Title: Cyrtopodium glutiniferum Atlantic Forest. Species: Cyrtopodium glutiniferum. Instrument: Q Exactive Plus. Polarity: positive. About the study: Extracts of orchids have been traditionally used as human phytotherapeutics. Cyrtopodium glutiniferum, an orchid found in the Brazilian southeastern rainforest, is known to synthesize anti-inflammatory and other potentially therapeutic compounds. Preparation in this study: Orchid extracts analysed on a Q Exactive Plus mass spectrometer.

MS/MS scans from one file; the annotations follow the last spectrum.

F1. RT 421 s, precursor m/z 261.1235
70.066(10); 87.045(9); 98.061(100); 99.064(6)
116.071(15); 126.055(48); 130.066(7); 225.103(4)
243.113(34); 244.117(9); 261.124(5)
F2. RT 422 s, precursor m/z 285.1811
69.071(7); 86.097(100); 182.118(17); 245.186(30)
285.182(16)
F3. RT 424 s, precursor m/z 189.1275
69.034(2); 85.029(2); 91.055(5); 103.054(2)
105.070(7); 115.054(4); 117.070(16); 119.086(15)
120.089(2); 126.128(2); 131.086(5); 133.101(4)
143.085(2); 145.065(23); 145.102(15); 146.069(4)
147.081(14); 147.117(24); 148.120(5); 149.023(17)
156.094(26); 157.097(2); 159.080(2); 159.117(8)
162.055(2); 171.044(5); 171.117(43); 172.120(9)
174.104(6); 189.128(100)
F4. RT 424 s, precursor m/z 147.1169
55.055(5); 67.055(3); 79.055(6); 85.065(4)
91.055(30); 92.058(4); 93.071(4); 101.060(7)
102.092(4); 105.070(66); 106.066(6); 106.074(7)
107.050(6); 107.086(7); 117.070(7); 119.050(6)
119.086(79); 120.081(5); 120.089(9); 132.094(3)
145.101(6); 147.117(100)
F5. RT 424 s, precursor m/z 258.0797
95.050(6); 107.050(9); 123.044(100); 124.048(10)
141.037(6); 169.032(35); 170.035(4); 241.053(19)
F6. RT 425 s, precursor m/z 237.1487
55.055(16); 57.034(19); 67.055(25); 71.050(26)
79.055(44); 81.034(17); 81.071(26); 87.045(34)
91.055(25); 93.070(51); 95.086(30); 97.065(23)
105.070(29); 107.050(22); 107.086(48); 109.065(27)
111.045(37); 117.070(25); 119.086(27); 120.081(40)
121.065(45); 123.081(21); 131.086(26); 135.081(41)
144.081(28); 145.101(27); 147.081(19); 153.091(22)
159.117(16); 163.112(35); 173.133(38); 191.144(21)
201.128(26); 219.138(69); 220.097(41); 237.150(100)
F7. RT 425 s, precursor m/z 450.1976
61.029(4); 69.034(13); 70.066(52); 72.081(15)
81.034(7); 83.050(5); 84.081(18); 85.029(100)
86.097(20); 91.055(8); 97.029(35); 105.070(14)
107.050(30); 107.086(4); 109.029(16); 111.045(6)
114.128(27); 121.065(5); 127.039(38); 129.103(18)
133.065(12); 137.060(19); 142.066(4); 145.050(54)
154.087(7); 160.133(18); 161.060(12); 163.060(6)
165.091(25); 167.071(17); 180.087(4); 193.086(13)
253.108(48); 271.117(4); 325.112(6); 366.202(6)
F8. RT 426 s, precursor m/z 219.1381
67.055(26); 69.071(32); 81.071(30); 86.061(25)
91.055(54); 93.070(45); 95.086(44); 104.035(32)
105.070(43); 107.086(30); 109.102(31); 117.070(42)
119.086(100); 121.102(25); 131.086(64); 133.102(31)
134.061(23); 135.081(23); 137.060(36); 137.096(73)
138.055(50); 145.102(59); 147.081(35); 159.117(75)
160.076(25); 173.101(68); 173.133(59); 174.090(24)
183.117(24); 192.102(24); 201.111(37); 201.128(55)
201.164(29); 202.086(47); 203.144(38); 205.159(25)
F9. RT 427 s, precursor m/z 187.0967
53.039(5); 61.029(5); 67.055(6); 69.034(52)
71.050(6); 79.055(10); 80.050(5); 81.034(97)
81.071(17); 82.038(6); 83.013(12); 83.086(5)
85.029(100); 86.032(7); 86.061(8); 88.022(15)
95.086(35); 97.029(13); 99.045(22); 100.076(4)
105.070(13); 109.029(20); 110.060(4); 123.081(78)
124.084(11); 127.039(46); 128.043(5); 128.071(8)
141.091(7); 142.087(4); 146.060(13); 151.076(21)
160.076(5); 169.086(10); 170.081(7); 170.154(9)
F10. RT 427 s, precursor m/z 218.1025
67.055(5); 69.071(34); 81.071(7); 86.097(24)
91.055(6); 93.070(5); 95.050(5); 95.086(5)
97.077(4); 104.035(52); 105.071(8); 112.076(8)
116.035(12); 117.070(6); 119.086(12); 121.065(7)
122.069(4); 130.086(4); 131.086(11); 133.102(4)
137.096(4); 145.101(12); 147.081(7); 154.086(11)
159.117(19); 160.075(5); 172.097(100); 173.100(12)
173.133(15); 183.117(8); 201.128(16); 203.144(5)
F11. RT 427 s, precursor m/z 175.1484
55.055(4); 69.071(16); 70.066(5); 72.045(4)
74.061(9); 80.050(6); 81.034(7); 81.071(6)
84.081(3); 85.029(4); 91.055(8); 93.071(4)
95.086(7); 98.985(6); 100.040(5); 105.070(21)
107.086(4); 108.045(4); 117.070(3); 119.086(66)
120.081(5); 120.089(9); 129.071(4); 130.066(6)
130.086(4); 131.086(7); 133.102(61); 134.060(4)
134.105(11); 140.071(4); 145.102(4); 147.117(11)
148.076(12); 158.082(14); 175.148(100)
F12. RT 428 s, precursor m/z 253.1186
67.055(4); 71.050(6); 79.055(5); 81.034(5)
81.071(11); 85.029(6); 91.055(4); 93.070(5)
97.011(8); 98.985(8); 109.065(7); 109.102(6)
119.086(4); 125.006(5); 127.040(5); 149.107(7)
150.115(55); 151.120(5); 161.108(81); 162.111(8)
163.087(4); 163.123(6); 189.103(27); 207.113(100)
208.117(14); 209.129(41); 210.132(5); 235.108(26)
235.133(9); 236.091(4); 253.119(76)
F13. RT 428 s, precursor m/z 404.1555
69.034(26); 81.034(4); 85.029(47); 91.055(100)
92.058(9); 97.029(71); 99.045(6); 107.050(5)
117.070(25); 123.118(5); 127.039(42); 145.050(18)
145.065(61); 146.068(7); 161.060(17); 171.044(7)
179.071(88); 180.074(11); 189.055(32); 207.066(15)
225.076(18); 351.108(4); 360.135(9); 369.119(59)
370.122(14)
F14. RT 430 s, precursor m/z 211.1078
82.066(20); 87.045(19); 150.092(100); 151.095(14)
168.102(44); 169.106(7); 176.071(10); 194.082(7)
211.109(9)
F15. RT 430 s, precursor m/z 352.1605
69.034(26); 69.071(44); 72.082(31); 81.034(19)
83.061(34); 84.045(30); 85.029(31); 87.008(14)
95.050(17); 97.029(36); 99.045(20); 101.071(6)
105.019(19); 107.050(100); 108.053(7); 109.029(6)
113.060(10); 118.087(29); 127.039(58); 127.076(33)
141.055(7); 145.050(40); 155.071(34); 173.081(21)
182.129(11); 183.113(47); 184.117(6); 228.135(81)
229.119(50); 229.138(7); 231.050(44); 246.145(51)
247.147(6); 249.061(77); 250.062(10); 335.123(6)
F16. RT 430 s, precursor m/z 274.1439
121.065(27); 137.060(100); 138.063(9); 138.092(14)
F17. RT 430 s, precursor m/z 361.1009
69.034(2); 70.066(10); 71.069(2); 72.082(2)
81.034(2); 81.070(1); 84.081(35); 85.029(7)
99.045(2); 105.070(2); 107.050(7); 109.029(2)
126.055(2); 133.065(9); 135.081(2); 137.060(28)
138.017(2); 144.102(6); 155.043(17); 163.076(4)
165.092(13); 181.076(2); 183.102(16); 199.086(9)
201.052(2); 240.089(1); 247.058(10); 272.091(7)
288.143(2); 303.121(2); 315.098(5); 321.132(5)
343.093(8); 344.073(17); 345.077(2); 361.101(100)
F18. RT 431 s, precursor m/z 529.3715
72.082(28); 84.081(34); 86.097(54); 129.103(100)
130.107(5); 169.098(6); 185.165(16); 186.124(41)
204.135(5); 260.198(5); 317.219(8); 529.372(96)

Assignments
F1 (261.1235): Ion formula C14H17N2O3+; adduct and structure open.
Peak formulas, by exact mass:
- 70.066 C4H8N+ loss of C10H9NO3
- 87.045 C4H7O2+ loss of C10H10N2O
- 98.061 C5H8NO+ loss of C9H9NO2
- 116.071 C5H10NO2+ loss of C9H7NO
- 126.055 C6H8NO2+ loss of C8H9NO
- 130.066 C9H8N+ loss of C5H9NO3
- 225.103 C14H13N2O+ loss of 2 H2O
- 243.113 C14H15N2O2+ loss of H2O
- 261.124 precursor
F2 (285.1811): Ion formula C14H25N2O4+; adduct and structure open.
Peak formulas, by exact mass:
- 69.071 C5H9+
- 86.097 C5H12N+ loss of C9H13NO4
- 182.118 C10H16NO2+ loss of C4H9NO2
- 285.182 precursor
F3 (189.1275): Ion formula C13H17O+; adduct and structure open.
Peak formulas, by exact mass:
- 69.034 C4H5O+ loss of C9H12
- 91.055 C7H7+ loss of C6H10O
- 103.054 C8H7+ loss of C5H10O
- 105.070 C8H9+ loss of C5H8O
- 115.054 C9H7+ loss of C4H10O
- 117.070 C9H9+ loss of C4H8O
- 119.086 C9H11+ loss of C4H6O
- 131.086 C10H11+ loss of C3H6O
- 133.101 C10H13+ loss of C3H4O
- 143.085 C11H11+ loss of C2H6O
- 145.065 C10H9O+ loss of C3H8
- 145.102 C11H13+ loss of C2H4O
- 147.081 C10H11O+ loss of C3H6
- 147.117 C11H15+ loss of C2H2O
- 156.094 C12H12+•
- 159.080 C11H11O+ loss of C2H6
- 159.117 C12H15+ loss of CH2O
- 171.117 C13H15+ loss of H2O
- 174.104 C12H14O+•
- 189.128 precursor
F4 (147.1169): Ion formula C11H15+; adduct and structure open.
Peak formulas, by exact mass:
- 55.055 C4H7+ loss of C7H8
- 67.055 C5H7+ loss of C6H8
- 79.055 C6H7+ loss of C5H8
- 91.055 C7H7+ loss of C4H8
- 93.071 C7H9+ loss of C4H6
- 105.070 C8H9+ loss of C3H6
- 107.086 C8H11+ loss of C3H4
- 117.070 C9H9+ loss of C2H6
- 119.086 C9H11+ loss of C2H4
- 147.117 precursor
F5 (258.0797): Ion formula C11H16NO4S+; adduct and structure open. Class: Carboxylic acids and derivatives.
Peak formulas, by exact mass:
- 95.050 C6H7O+ loss of C5H9NO3S
- 107.050 C7H7O+ loss of C4H9NO3S
- 123.044 C7H7O2+ loss of C4H9NO2S
- 141.037 C7H9OS+ loss of C4H7NO3
- 169.032 C8H9O2S+ loss of C3H7NO2
- 241.053 C11H13O4S+ loss of NH3
F6 (237.1487): Formula only (level 4): ion C14H21O3+; adduct uncertain.
Peak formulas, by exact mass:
- 55.055 C4H7+ loss of C10H14O3
- 57.034 C3H5O+ loss of C11H16O2
- 67.055 C5H7+ loss of C9H14O3
- 71.050 C4H7O+ loss of C10H14O2
- 79.055 C6H7+ loss of C8H14O3
- 81.034 C5H5O+ loss of C9H16O2
- 81.071 C6H9+ loss of C8H12O3
- 87.045 C4H7O2+ loss of C10H14O
- 91.055 C7H7+ loss of C7H14O3
- 93.070 C7H9+ loss of C7H12O3
- 95.086 C7H11+ loss of C7H10O3
- 97.065 C6H9O+ loss of C8H12O2
- 105.070 C8H9+ loss of C6H12O3
- 107.050 C7H7O+ loss of C7H14O2
- 107.086 C8H11+ loss of C6H10O3
- 109.065 C7H9O+ loss of C7H12O2
- 111.045 C6H7O2+ loss of C8H14O
- 117.070 C9H9+ loss of C5H12O3
- 119.086 C9H11+ loss of C5H10O3
- 121.065 C8H9O+ loss of C6H12O2
- 123.081 C8H11O+ loss of C6H10O2
- 131.086 C10H11+ loss of C4H10O3
- 135.081 C9H11O+ loss of C5H10O2
- 145.101 C11H13+ loss of C3H8O3
- 147.081 C10H11O+ loss of C4H10O2
- 153.091 C9H13O2+ loss of C5H8O
- 159.117 C12H15+ loss of C2H6O3
- 163.112 C11H15O+ loss of C3H6O2
- 173.133 C13H17+ loss of CH2O2 + H2O
- 191.144 C13H19O+ loss of CH2O2
- 201.128 C14H17O+ loss of 2 H2O
- 219.138 C14H19O2+ loss of H2O
- 237.150 precursor
F7 (450.1976): Ion formula C19H32NO11+; adduct and structure open.
Peak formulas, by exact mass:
- 61.029 C2H5O2+
- 69.034 C4H5O+
- 81.034 C5H5O+
- 83.050 C5H7O+
- 85.029 C4H5O2+
- 91.055 C7H7+
- 97.029 C5H5O2+
- 105.070 C8H9+
- 107.050 C7H7O+
- 107.086 C8H11+
- 109.029 C6H5O2+
- 111.045 C6H7O2+
- 121.065 C8H9O+
- 127.039 C6H7O3+
- 133.065 C9H9O+
- 137.060 C8H9O2+
- 145.050 C6H9O4+
- 154.087 C8H12NO2+
- 160.133 C8H18NO2+
- 161.060 C10H9O2+
- 163.060 C6H11O5+
- 165.091 C10H13O2+
- 167.071 C9H11O3+
- 180.087 C6H14NO5+
- 193.086 C11H13O3+
- 253.108 C13H17O5+ loss of C6H15NO6
F8 (219.1381): Ion formula C14H19O2+; adduct and structure open. Co-elutes with F6, which gives this ion as a fragment: possibly formed in the source.
Peak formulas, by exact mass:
- 67.055 C5H7+ loss of C9H12O2
- 69.071 C5H9+ loss of C9H10O2
- 81.071 C6H9+ loss of C8H10O2
- 91.055 C7H7+ loss of C7H12O2
- 93.070 C7H9+ loss of C7H10O2
- 95.086 C7H11+ loss of C7H8O2
- 105.070 C8H9+ loss of C6H10O2
- 107.086 C8H11+ loss of C6H8O2
- 109.102 C8H13+ loss of C6H6O2
- 117.070 C9H9+ loss of C5H10O2
- 119.086 C9H11+ loss of C5H8O2
- 121.102 C9H13+ loss of C5H6O2
- 131.086 C10H11+ loss of C4H8O2
- 133.102 C10H13+ loss of C4H6O2
- 135.081 C9H11O+ loss of C5H8O
- 137.060 C8H9O2+ loss of C6H10
- 137.096 C9H13O+ loss of C5H6O
- 145.102 C11H13+ loss of C3H6O2
- 147.081 C10H11O+ loss of C4H8O
- 159.117 C12H15+ loss of C2H4O2
- 173.133 C13H17+ loss of CH2O2
- 183.117 C14H15+ loss of 2 H2O
- 201.128 C14H17O+ loss of H2O
F9 (187.0967): Ion formula C9H15O4+; adduct and structure open.
Peak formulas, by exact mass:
- 53.039 C4H5+ loss of C5H10O4
- 61.029 C2H5O2+ loss of C7H10O2
- 67.055 C5H7+ loss of C4H8O4
- 69.034 C4H5O+ loss of C5H10O3
- 71.050 C4H7O+ loss of C5H8O3
- 79.055 C6H7+ loss of C3H8O4
- 81.034 C5H5O+ loss of C4H10O3
- 81.071 C6H9+ loss of C3H6O4
- 83.013 C4H3O2+ loss of C5H12O2
- 83.086 C6H11+ loss of C3H4O4
- 85.029 C4H5O2+ loss of C5H10O2
- 95.086 C7H11+ loss of C2H4O4
- 97.029 C5H5O2+ loss of C4H10O2
- 99.045 C5H7O2+ loss of C4H8O2
- 105.070 C8H9+ loss of CH6O4
- 109.029 C6H5O2+ loss of C3H10O2
- 123.081 C8H11O+ loss of CH2O2 + H2O
- 127.039 C6H7O3+ loss of C3H8O
- 141.091 C8H13O2+ loss of CH2O2
- 151.076 C9H11O2+ loss of 2 H2O
- 169.086 C9H13O3+ loss of H2O
F10 (218.1025): Ion C9H16NO5+, likely [M+H]+ of C9H15NO5; structure open. Class: Carboxylic acids and derivatives.
Candidates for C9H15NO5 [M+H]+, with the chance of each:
- 2-[(2-carboxyacetyl)amino]-3-methylpentanoic acid, CCC(C)C(NC(=O)CC(=O)O)C(=O)O (in silico) 17%
- other 83%
Peak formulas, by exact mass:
- 67.055 C5H7+ loss of C4H9NO5
- 69.071 C5H9+ loss of C4H7NO5
- 81.071 C6H9+ loss of C3H7NO5
- 86.097 C5H12N+ loss of C4H4O5
- 91.055 C7H7+ loss of C2H9NO5
- 93.070 C7H9+ loss of C2H7NO5
- 95.050 C6H7O+ loss of C3H9NO4
- 95.086 C7H11+ loss of C2H5NO5
- 104.035 C3H6NO3+ loss of C6H10O2
- 105.071 C8H9+ loss of CH7NO5
- 112.076 C6H10NO+ loss of C3H6O4
- 116.035 C4H6NO3+ loss of C5H10O2
- 121.065 C8H9O+ loss of CH7NO4
- 130.086 C6H12NO2+ loss of C3H4O3
- 154.086 C8H12NO2+ loss of CH2O2 + H2O
- 172.097 C8H14NO3+ loss of CH2O2
F11 (175.1484): Ion formula C13H19+; adduct and structure open.
Candidates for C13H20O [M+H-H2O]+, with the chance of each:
- 2,5,5-trimethyl-1,3,6,7-tetrahydronaphthalen-2-ol, CC1(O)CC=C2C(=CCCC2(C)C)C1 12%
- CC1=CC2=CC(O)CC(C)(C)C2CC1 (in silico) 3%
- other 85%
Peak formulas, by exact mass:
- 55.055 C4H7+ loss of C9H12
- 69.071 C5H9+ loss of C8H10
- 81.071 C6H9+ loss of C7H10
- 91.055 C7H7+ loss of C6H12
- 93.071 C7H9+ loss of C6H10
- 95.086 C7H11+ loss of C6H8
- 105.070 C8H9+ loss of C5H10
- 107.086 C8H11+ loss of C5H8
- 117.070 C9H9+ loss of C4H10
- 119.086 C9H11+ loss of C4H8
- 131.086 C10H11+ loss of C3H8
- 133.102 C10H13+ loss of C3H6
- 145.102 C11H13+ loss of C2H6
- 147.117 C11H15+ loss of C2H4
- 175.148 precursor
F12 (253.1186): Ion C12H17N2O4+, likely [M+H]+ of C12H16N2O4; structure open.
Candidates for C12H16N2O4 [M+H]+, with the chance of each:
- 3-ethyl-2,5-pyrazinedipropanoic acid, CCc1nc(CCC(=O)O)cnc1CCC(=O)O 42%
- other 58%
Peak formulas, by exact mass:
- 67.055 C5H7+ loss of C7H10N2O4
- 71.050 C4H7O+ loss of C8H10N2O3
- 79.055 C6H7+ loss of C6H10N2O4
- 81.034 C5H5O+ loss of C7H12N2O3
- 81.071 C6H9+ loss of C6H8N2O4
- 85.029 C4H5O2+ loss of C8H12N2O2
- 91.055 C7H7+ loss of C5H10N2O4
- 93.070 C7H9+ loss of C5H8N2O4
- 109.065 C7H9O+ loss of C5H8N2O3
- 109.102 C8H13+ loss of C4H4N2O4
- 119.086 C9H11+ loss of C3H6N2O4
- 127.040 C6H7O3+ loss of C6H10N2O
- 149.107 C9H13N2+ loss of C3H4O4
- 150.115 C9H14N2+•
- 161.108 C10H13N2+ loss of C2H4O4
- 163.087 C9H11N2O+ loss of C3H6O3
- 163.123 C10H15N2+ loss of C2H2O4
- 189.103 C11H13N2O+ loss of CH2O2 + H2O
- 207.113 C11H15N2O2+ loss of CH2O2
- 209.129 C11H17N2O2+ loss of CO2
- 235.108 C12H15N2O3+ loss of H2O
- 253.119 precursor
F13 (404.1555): Ion C17H26NO10+, likely [M+NH4]+ of C17H22O10; structure open.
Peak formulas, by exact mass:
- 69.034 C4H5O+
- 81.034 C5H5O+
- 85.029 C4H5O2+
- 91.055 C7H7+
- 97.029 C5H5O2+
- 99.045 C5H7O2+
- 107.050 C7H7O+
- 117.070 C9H9+
- 123.118 C9H15+
- 127.039 C6H7O3+
- 145.050 C6H9O4+
- 145.065 C10H9O+
- 161.060 C10H9O2+
- 171.044 C11H7O2+
- 179.071 C10H11O3+
- 189.055 C11H9O3+
- 207.066 C11H11O4+ loss of C6H15NO6
- 225.076 C11H13O5+ loss of C6H13NO5
- 351.108 C17H19O8+ loss of 2 H2O + NH3
- 369.119 C17H21O9+ loss of H2O + NH3
F14 (211.1078): Ion C10H15N2O3+, likely [M+H]+ of C10H14N2O3; structure open.
Peak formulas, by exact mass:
- 82.066 C5H8N+ loss of C5H7NO3
- 87.045 C4H7O2+ loss of C6H8N2O
- 150.092 C9H12NO+ loss of CH3NO2
- 168.102 C9H14NO2+ loss of HNCO
- 176.071 C10H10NO2+ loss of H2O + NH3
- 194.082 C10H12NO3+ loss of NH3
- 211.109 precursor
F15 (352.1605): Ion formula C14H26NO9+; adduct and structure open.
Peak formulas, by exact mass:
- 69.034 C4H5O+
- 69.071 C5H9+
- 81.034 C5H5O+
- 85.029 C4H5O2+
- 87.008 C3H3O3+
- 95.050 C6H7O+
- 97.029 C5H5O2+
- 99.045 C5H7O2+
- 105.019 C3H5O4+
- 107.050 C7H7O+
- 109.029 C6H5O2+
- 113.060 C6H9O2+
- 127.039 C6H7O3+
- 127.076 C7H11O2+
- 141.055 C7H9O3+
- 145.050 C6H9O4+
- 155.071 C8H11O3+ loss of C6H15NO6
- 173.081 C8H13O4+ loss of C6H13NO5
- 249.061 C9H13O8+ loss of C5H13NO
F16 (274.1439): Ion C16H20NO3+, likely [M+H]+ of C16H19NO3; structure open.
Peak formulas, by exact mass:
- 121.065 C8H9O+ loss of C8H11NO2
- 137.060 C8H9O2+ loss of C8H11NO
- 138.092 C8H12NO+ loss of C8H8O2
F17 (361.1009): Ion C15H18N2NaO7+, likely [M+Na]+ of C15H18N2O7; structure open.
Peak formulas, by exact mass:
- 69.034 C4H5O+
- 70.066 C4H8N+
- 72.082 C4H10N+
- 81.034 C5H5O+
- 81.070 C6H9+
- 84.081 C5H10N+
- 85.029 C4H5O2+
- 99.045 C5H7O2+
- 105.070 C8H9+
- 107.050 C7H7O+
- 109.029 C6H5O2+
- 126.055 C6H8NO2+
- 133.065 C9H9O+
- 135.081 C9H11O+
- 137.060 C8H9O2+
- 138.017 C4H5NNaO3+
- 144.102 C7H14NO2+
- 155.043 C4H8N2NaO3+
- 163.076 C10H11O2+ loss of C5H7N2NaO5
- 165.092 C10H13O2+ loss of C5H5N2NaO5
- 181.076 C12H9N2+ loss of C3H9NaO7
- 183.102 C10H15O3+ loss of C5H3N2NaO4
- 240.089 C11H14NO5+ loss of C4H4NNaO2
- 247.058 C8H11N2O7+ loss of C7H7Na
- 272.091 C13H15NNaO4+ loss of C2H3NO3
- 361.101 precursor
F18 (529.3715): Ion C25H49N6O6+, likely [M+H]+ of C25H48N6O6; structure open. Class: Carboxylic acids and derivatives.
Peak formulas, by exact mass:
- 72.082 C4H10N+
- 84.081 C5H10N+
- 86.097 C5H12N+
- 129.103 C6H13N2O+
- 169.098 C8H13N2O2+
- 185.165 C10H21N2O+
- 186.124 C8H16N3O2+
- 204.135 C8H18N3O3+
- 260.198 C12H26N3O3+
- 529.372 precursor
